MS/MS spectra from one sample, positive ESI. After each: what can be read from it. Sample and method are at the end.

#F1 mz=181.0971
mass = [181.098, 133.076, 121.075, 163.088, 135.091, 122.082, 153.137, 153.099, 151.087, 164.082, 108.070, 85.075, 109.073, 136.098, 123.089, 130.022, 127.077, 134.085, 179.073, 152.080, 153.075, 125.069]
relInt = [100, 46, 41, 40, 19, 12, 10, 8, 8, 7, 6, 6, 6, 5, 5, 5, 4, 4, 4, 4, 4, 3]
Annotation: Ion formula C9H13N2O2+; adduct and structure open. RT 1.0 min.
Peak formulas, by exact mass: 85.075 = C4H9N2+ (C5H4O2 lost) | 121.075 = C7H9N2+ (C2H4O2 lost) | 133.076 = C8H9N2+ (CH4O2 lost) | 135.091 = C8H11N2+ (CH2O2 lost) | 151.087 = C8H11N2O+ (CH2O lost) | 163.088 = C9H11N2O+ (H2O lost) | 181.098 = precursor

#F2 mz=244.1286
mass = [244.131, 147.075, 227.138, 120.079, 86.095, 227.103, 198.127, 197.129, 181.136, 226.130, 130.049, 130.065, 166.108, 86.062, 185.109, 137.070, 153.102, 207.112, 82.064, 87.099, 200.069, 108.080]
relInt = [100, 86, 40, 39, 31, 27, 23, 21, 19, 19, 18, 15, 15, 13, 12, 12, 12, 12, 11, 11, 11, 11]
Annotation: Ion formula C10H18N3O4+; adduct and structure open. May be an in-source fragment. RT 1.0 min.
Peak formulas, by exact mass: 82.064 = C5H8N+ | 86.095 = C5H12N+ | 108.080 = C7H10N+ | 120.079 = C8H10N+ | 130.049 = C5H8NO3+ | 130.065 = C9H8N+ | 137.070 = C7H9N2O+ | 147.075 = C5H11N2O3+ (C5H7NO lost) | 153.102 = C8H13N2O+ (C2H5NO3 lost) | 166.108 = C6H16NO4+ (C4H2N2 lost) | 227.103 = C10H15N2O4+ (NH3 lost) | 244.131 = precursor

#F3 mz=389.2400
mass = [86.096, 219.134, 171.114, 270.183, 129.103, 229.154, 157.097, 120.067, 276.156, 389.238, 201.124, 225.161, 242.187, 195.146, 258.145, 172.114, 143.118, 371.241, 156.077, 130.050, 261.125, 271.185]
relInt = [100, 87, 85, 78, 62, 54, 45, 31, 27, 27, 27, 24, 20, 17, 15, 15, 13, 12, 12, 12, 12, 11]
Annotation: C17H33N4O6+; most likely C17H32N4O6 as [M+H]+. No structure assigned. Likely class: Polypeptides. RT 1.4 min.
Peak formulas, by exact mass: 86.096 = C5H12N+ | 129.103 = C6H13N2O+ | 130.050 = C5H8NO3+ | 143.118 = C7H15N2O+ | 156.077 = C6H10N3O2+ | 157.097 = C7H13N2O2+ | 171.114 = C8H15N2O2+ | 195.146 = C6H19N4O3+ | 201.124 = C9H17N2O3+ | 219.134 = C9H19N2O4+ | 225.161 = C12H21N2O2+ | 229.154 = C11H21N2O3+ | 258.145 = C11H20N3O4+ | 261.125 = C14H17N2O3+ | 276.156 = C11H22N3O5+ | 389.238 = precursor

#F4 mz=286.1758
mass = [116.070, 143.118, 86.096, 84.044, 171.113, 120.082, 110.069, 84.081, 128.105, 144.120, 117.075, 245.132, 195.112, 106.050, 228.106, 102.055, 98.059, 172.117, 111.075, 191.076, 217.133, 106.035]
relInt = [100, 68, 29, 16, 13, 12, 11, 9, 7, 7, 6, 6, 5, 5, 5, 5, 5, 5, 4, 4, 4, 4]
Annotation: C13H24N3O4+; most likely C13H23N3O4 as [M+H]+. No structure assigned. Likely class: Carboxylic acids and derivatives. RT 1.6 min.
Ranked candidates for C13H23N3O4 [M+H]+: 0.26 Gly-Leu-Pro, CC(C)CC(NC(=O)CN)C(=O)N1CCCC1C(=O)O | 0.11 Gly-Ile-Pro, CCC(C)C(NC(=O)CN)C(=O)N1CCCC1C(=O)O | 0.05 CC(C)CC(N)C(=O)NCC(=O)N1CCCC1C(=O)O | 0.58 other
Peak formulas, by exact mass: 84.044 = C4H6NO+ | 84.081 = C5H10N+ | 86.096 = C5H12N+ | 98.059 = C5H8NO+ | 102.055 = C4H8NO2+ | 106.050 = C3H8NO3+ | 116.070 = C5H10NO2+ | 120.082 = C8H10N+ | 128.105 = C7H14NO+ | 143.118 = C7H15N2O+ | 171.113 = C8H15N2O2+ | 195.112 = C10H15N2O2+ (C3H9NO2 lost)

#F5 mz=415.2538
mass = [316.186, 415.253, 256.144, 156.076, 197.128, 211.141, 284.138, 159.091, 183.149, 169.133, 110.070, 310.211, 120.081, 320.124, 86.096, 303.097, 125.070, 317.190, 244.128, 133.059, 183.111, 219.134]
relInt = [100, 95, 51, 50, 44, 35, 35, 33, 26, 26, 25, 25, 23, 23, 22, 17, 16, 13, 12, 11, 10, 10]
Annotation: C19H35N4O6+; most likely C19H34N4O6 as [M+H]+. No structure assigned. Likely class: Polypeptides. RT 1.3 min.
Ranked candidates for C19H34N4O6 [M+H]+: 0.06 CC(C)CC(NC(=O)C1CCCN1C(=O)C(N)C(C)C)C(=O)NC(CO)C(=O)O (in silico) | 0.04 CCC(C)C(NC(=O)C1CCCN1C(=O)C(N)C(C)C)C(=O)NC(CO)C(=O)O (in silico) | 0.90 other
Peak formulas, by exact mass: 86.096 = C5H12N+ | 110.070 = C5H8N3+ | 120.081 = C8H10N+ | 125.070 = C6H9N2O+ | 133.059 = C4H9N2O3+ | 156.076 = C6H10N3O2+ | 159.091 = C10H11N2+ | 169.133 = C9H17N2O+ | 183.111 = C9H15N2O2+ | 183.149 = C10H19N2O+ | 197.128 = C10H17N2O2+ | 211.141 = C6H19N4O4+ | 219.134 = C9H19N2O4+ | 244.128 = C10H18N3O4+ | 284.138 = C16H18N3O2+ | 310.211 = C16H28N3O3+ | 316.186 = C14H26N3O5+ (C5H9NO lost) | 415.253 = precursor

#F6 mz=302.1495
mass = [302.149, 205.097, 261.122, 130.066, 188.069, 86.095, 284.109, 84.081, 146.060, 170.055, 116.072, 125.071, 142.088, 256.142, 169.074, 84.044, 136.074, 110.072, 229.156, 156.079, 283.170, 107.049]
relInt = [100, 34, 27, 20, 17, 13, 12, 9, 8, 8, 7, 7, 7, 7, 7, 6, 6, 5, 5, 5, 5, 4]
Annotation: Ion formula C16H20N3O3+; adduct and structure open. Likely class: Carboxylic acids and derivatives. RT 1.6 min.
Peak formulas, by exact mass: 84.044 = C4H6NO+ | 84.081 = C5H10N+ | 86.095 = C5H12N+ | 107.049 = C7H7O+ | 116.072 = C5H10NO2+ | 125.071 = C6H9N2O+ | 130.066 = C9H8N+ | 136.074 = C8H10NO+ | 146.060 = C9H8NO+ | 156.079 = C11H10N+ | 170.055 = C6H8N3O3+ | 188.069 = C11H10NO2+ | 205.097 = C11H13N2O2+ (C5H7NO lost) | 256.142 = C15H18N3O+ (CH2O2 lost) | 261.122 = C14H17N2O3+ (C2H3N lost) | 302.149 = precursor

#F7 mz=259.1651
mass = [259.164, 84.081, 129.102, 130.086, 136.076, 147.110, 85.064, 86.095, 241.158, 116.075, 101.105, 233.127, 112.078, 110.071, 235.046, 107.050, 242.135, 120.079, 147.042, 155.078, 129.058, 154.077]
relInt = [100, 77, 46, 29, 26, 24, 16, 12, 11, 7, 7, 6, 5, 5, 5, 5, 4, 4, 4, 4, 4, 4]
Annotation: C12H23N2O4+; most likely C12H22N2O4 as [M+H]+. No structure assigned. Likely class: Carboxylic acids and derivatives. RT 1.9 min.
Ranked candidates for C12H22N2O4 [M+H]+: 0.12 CC(=O)CCCC(=O)NC(CCCCN)C(=O)O (in silico) | 0.88 other
Peak formulas, by exact mass: 84.081 = C5H10N+ | 85.064 = C5H9O+ | 86.095 = C5H12N+ | 107.050 = C7H7O+ | 120.079 = C8H10N+ | 129.102 = C6H13N2O+ | 130.086 = C6H12NO2+ | 136.076 = C8H10NO+ | 259.164 = precursor

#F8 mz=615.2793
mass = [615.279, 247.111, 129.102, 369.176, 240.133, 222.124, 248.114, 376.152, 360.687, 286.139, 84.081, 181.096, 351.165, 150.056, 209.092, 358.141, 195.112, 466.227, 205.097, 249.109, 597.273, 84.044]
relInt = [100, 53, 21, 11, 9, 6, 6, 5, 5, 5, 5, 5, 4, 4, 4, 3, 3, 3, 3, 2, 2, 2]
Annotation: C26H43N6O9S+; most likely C26H42N6O9S as [M+H]+. No structure assigned. Likely class: Polypeptides. RT 1.2 min.
Ranked candidates for C26H42N6O9S [M+H]+: 0.23 CSCCC(NC(=O)C1CCCN1C(=O)C(CCC(=O)O)NC(=O)C(CCCCN)NC(=O)C1CCC(=O)N1)C(=O)O (in silico) | 0.77 other
Peak formulas, by exact mass: 84.081 = C5H10N+ | 129.102 = C6H13N2O+ | 181.096 = C9H13N2O2+ | 195.112 = C10H15N2O2+ | 205.097 = C11H13N2O2+ | 209.092 = C10H13N2O3+ | 222.124 = C11H16N3O2+ | 240.133 = C11H18N3O3+ | 615.279 = precursor

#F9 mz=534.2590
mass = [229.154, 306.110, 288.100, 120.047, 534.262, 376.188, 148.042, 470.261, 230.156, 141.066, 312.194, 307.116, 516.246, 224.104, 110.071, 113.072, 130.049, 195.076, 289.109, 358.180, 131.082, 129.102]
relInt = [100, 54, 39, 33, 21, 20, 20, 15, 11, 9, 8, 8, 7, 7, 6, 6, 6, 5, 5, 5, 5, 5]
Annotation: C22H40N5O8S+; most likely C22H39N5O8S as [M+H]+. No structure assigned. Likely class: Polypeptides. RT 1.7 min.
Peak formulas, by exact mass: 110.071 = C5H8N3+ | 113.072 = C5H9N2O+ | 120.047 = C4H10NOS+ | 129.102 = C6H13N2O+ | 130.049 = C5H8NO3+ | 131.082 = C5H11N2O2+ | 141.066 = C6H9N2O2+ | 148.042 = C5H10NO2S+ | 195.076 = C9H11N2O3+ | 229.154 = C11H21N2O3+ | 306.110 = C11H20N3O5S+ | 516.246 = C22H38N5O7S+ (H2O lost) | 534.262 = precursor

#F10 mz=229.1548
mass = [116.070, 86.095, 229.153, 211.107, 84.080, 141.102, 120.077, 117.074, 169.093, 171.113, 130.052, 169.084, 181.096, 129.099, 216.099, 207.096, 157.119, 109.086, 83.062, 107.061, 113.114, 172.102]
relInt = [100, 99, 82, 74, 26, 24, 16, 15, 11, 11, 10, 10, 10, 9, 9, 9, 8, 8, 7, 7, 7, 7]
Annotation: Ion formula C11H21N2O3+; adduct and structure open. Likely class: Carboxylic acids and derivatives. May be an in-source fragment. RT 1.0 min.
Peak formulas, by exact mass: 83.062 = C4H7N2+ | 84.080 = C5H10N+ | 86.095 = C5H12N+ | 107.061 = C6H7N2+ | 116.070 = C5H10NO2+ | 141.102 = C7H13N2O+ (C4H8O2 lost) | 169.084 = C9H13O3+ (C2H8N2 lost) | 171.113 = C8H15N2O2+ (C3H6O lost) | 181.096 = C9H13N2O2+ (C2H8O lost) | 229.153 = precursor

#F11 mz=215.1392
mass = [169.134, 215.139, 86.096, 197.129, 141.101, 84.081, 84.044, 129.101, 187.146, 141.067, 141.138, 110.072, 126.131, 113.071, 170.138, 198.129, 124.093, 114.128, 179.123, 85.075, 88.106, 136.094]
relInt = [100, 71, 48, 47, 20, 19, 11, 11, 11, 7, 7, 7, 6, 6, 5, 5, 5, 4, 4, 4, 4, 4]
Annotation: C10H19N2O3+; most likely C10H18N2O3 as [M+H]+. No structure assigned. RT 0.7 min.
Ranked candidates for C10H18N2O3 [M+H]+: 0.23 CC(C)CC1NC(=O)C(C(C)O)NC1=O | 0.10 3-butan-2-yl-6-(1-hydroxyethyl)piperazine-2,5-dione, CCC(C)C1NC(=O)C(C(C)O)NC1=O (in silico) | 0.03 CC(C)CC1NC(C(C)C(=O)O)NC1=O | 0.64 other
Peak formulas, by exact mass: 84.044 = C4H6NO+ | 84.081 = C5H10N+ | 86.096 = C5H12N+ | 113.071 = C5H9N2O+ | 114.128 = C7H16N+ | 129.101 = C6H13N2O+ (C4H6O2 lost) | 141.067 = C6H9N2O2+ (C4H10O lost) | 141.101 = C7H13N2O+ (C3H6O2 lost) | 141.138 = C8H17N2+ (C2H2O3 lost) | 169.134 = C9H17N2O+ (CH2O2 lost) | 197.129 = C10H17N2O2+ (H2O lost) | 215.139 = precursor

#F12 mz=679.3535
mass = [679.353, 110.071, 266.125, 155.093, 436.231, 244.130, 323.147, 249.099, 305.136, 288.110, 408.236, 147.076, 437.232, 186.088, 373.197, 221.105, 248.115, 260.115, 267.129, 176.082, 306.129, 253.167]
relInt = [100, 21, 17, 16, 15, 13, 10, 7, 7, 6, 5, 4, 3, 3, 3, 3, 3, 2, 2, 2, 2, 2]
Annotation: C29H47N10O9+; most likely C29H46N10O9 as [M+H]+. No structure assigned. Likely class: Polypeptides. RT 0.7 min.
Ranked candidates for C29H46N10O9 [M+H]+: 0.30 CC(C)CC(NC(=O)CNC(=O)C(CCC(N)=O)NC(=O)C(N)Cc1cnc[nH]1)C(=O)N1CCCC1C(=O)NC(CCC(N)=O)C(=O)O | 0.04 CCC(C)C(NC(=O)CNC(=O)C(CCC(N)=O)NC(=O)C(N)Cc1cnc[nH]1)C(=O)N1CCCC1C(=O)NC(CCC(N)=O)C(=O)O (in silico) | 0.66 other
Peak formulas, by exact mass: 110.071 = C5H8N3+ | 147.076 = C5H11N2O3+ | 155.093 = C6H11N4O+ | 176.082 = C9H10N3O+ | 679.353 = precursor

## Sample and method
Organism listed for the study: Escherichia coli
MS platform: maXis 4G
Material: culture supernatant
Extract: solid-phase extraction, methanol eluate
Medium: tryptic soy broth
Study: AMG Bloom Attack
